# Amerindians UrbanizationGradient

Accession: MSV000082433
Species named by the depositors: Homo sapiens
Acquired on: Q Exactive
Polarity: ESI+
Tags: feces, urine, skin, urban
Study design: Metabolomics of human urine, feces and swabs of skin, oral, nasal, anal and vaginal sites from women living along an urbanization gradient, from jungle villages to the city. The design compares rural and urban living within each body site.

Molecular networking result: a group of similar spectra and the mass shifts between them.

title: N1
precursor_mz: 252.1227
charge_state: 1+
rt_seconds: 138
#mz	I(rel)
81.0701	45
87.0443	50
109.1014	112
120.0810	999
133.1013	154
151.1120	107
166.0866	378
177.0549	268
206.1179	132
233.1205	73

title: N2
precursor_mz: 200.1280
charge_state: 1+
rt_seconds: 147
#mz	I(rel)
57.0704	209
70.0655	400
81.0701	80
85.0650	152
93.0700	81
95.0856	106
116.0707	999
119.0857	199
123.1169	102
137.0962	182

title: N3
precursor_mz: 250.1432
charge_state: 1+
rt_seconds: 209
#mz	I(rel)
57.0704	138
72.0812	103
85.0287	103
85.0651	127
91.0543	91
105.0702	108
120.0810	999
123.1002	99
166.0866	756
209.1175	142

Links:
N2 to N3: +50.0152, +C4H2
N3 to N1: +1.9796, +O -CH2

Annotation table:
N3: Formula C14H19NO3, ion [M+H]+. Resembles 2-pentanamido-3-phenylpropanoic acid (CCCCC(=O)NC(Cc1ccccc1)C(=O)O) but not peak for peak; possibly an isomer.
N2: Ion C10H18NO3+, likely [M+H]+ of C10H17NO3; structure open. Class: Carboxylic acids and derivatives.
N1: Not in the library, but it fragments like Phe-C4:0 (CCCC(=O)NC(Cc1ccccc1)C(=O)O) offset by +15.9949 = +O. Formula C13H17NO4, [M+H]+. The scaffold is a hypothesis.
